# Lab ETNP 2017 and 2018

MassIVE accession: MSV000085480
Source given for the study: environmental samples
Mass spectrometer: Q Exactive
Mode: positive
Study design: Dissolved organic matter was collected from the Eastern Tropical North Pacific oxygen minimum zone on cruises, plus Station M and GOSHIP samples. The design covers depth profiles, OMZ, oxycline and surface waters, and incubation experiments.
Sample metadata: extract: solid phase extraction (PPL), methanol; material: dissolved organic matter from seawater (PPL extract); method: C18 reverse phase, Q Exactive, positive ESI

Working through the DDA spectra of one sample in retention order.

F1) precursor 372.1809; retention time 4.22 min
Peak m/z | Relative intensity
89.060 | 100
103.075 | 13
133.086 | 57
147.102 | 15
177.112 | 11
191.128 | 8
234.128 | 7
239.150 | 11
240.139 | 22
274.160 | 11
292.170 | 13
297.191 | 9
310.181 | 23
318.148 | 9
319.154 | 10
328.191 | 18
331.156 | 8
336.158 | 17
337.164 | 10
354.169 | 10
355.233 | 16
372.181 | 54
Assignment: Ion formula probably C21H26NO5+. (p = 0.79).
Peak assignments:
  372.181 C21H26NO5+ (precursor)
  354.169 C21H24NO4+ (H2O lost)
  328.191 C20H26NO3+ (CO2 lost)
  319.154 C18H23O5+ (C3H3N lost)
  318.148 C21H20NO2+ (3 H2O lost)
  310.181 C20H24NO2+ (CH2O3 lost)
  292.170 C20H22NO+ (CH4O4 lost)
  274.160 C20H20N+ (CH6O5 lost)
  240.139 C16H18NO+ (C5H8O4 lost)
  234.128 C17H16N+ (C4H10O5 lost)
  191.128 C9H19O4+ (C12H7NO lost)
  147.102 C7H15O3+
  103.075 C5H11O2+

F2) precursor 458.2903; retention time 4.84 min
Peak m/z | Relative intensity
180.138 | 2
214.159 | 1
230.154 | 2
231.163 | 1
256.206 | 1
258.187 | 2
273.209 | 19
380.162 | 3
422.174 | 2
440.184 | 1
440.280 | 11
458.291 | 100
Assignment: Ion formula probably C27H40NO5+. (p = 0.62).
Peak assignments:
  458.291 C27H40NO5+ (precursor)
  440.280 C27H38NO4+ (H2O lost)
  273.209 C18H27NO+•
  230.154 C15H20NO+
  180.138 C11H18NO+

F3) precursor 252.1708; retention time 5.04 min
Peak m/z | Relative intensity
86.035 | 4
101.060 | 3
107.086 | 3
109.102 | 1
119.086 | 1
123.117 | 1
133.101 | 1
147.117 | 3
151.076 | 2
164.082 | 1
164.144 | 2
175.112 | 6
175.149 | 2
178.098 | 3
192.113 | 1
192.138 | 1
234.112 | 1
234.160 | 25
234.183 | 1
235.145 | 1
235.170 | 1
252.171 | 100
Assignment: Ion C13H22N3O2+, likely [M+H]+ of C13H21N3O2; structure open. (p = 0.98).
Peak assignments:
  252.171 C13H22N3O2+ (precursor)
  235.145 C13H19N2O2+ (NH3 lost)
  234.160 C13H20N3O+ (H2O lost)
  192.113 C10H14N3O+ (C3H8O lost)
  178.098 C9H12N3O+ (C4H10O lost)
  175.112 C12H15O+ (CH7N3O lost)
  164.144 C11H18N+ (C2H4N2O2 lost)
  151.076 C9H11O2+ (C4H11N3 lost)
  147.117 C11H15+ (C2H7N3O2 lost)
  119.086 C9H11+ (C4H11N3O2 lost)
  107.086 C8H11+ (C5H11N3O2 lost)
  101.060 C5H9O2+ (C8H13N3 lost)

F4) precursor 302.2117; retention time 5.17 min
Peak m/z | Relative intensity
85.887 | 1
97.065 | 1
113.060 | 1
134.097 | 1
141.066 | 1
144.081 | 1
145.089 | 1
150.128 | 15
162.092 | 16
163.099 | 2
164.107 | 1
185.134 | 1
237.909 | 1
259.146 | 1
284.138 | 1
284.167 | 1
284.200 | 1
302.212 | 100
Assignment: Composition C19H28NO2+; not identified further. (p = 0.93).
Peak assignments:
  302.212 C19H28NO2+ (precursor)
  164.107 C10H14NO+ (C9H14O lost)
  163.099 C10H13NO+•
  162.092 C10H12NO+ (C9H16O lost)
  150.128 C10H16N+ (C9H12O2 lost)
  144.081 C10H10N+ (C9H18O2 lost)
  134.097 C9H12N+ (C10H16O2 lost)
  97.065 C6H9O+

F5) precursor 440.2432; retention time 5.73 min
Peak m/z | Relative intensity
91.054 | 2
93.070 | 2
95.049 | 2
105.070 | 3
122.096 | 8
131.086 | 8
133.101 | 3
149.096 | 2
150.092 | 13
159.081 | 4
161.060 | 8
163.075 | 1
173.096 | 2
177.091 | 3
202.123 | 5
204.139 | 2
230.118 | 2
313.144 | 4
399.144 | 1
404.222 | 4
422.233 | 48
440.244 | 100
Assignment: Composition C26H34NO5+; not identified further. (p = 1.00).
Peak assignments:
  440.244 C26H34NO5+ (precursor)
  422.233 C26H32NO4+ (H2O lost)
  404.222 C26H30NO3+ (2 H2O lost)
  313.144 C19H21O4+ (C7H13NO lost)
  204.139 C13H18NO+
  202.123 C13H16NO+
  177.091 C11H13O2+
  161.060 C10H9O2+
  159.081 C11H11O+
  150.092 C9H12NO+
  133.101 C10H13+
  131.086 C10H11+
  122.096 C8H12N+
  105.070 C8H9+
  93.070 C7H9+

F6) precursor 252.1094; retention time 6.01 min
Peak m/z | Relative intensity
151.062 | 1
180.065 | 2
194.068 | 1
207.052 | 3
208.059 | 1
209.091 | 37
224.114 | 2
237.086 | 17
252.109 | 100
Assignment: Ion formula probably C10H14N5O3+. (p = 0.69).
Peak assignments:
  252.109 C10H14N5O3+ (precursor)
  237.086 C9H11N5O3+•
  224.114 C9H14N5O2+ (CO lost)
  209.091 C8H11N5O2+•
  207.052 C8H7N4O3+ (C2H7N lost)

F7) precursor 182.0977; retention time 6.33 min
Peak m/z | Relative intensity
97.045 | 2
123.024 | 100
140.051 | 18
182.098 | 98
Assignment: Ion C10H13FNO+, likely [M+H]+ of C10H12FNO; structure open. Class: Benzene and substituted derivatives. (p = 0.97).
Peak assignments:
  182.098 C10H13FNO+ (precursor)
  140.051 C7H7FNO+ (C3H6 lost)
  123.024 C7H4FO+ (C3H9N lost)
Possible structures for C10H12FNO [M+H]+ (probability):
  30% 2-fluoro-N-propylbenzamide, CCCNC(=O)c1ccccc1F
  10% 4-fluoro-N-propylbenzamide, CCCNC(=O)c1ccc(F)cc1
  60% none of these

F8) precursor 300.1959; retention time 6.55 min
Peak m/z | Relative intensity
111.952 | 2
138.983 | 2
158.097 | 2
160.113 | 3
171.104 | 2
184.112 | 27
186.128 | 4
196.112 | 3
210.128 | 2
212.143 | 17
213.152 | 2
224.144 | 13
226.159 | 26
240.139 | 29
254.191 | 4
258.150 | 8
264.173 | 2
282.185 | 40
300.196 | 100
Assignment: Ion C19H26NO2+, likely [M+H]+ of C19H25NO2; structure open. (p = 0.86).
Peak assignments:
  300.196 C19H26NO2+ (precursor)
  282.185 C19H24NO+ (H2O lost)
  258.150 C16H20NO2+ (C3H6 lost)
  254.191 C18H24N+ (CH2O2 lost)
  240.139 C16H18NO+ (C3H8O lost)
  226.159 C16H20N+ (C3H6O2 lost)
  224.144 C16H18N+ (C3H8O2 lost)
  212.143 C15H18N+ (C4H8O2 lost)
  210.128 C15H16N+ (C4H10O2 lost)
  196.112 C14H14N+ (C5H12O2 lost)
  186.128 C13H16N+ (C6H10O2 lost)
  184.112 C13H14N+ (C6H12O2 lost)
  160.113 C11H14N+ (C8H12O2 lost)
  158.097 C11H12N+ (C8H14O2 lost)
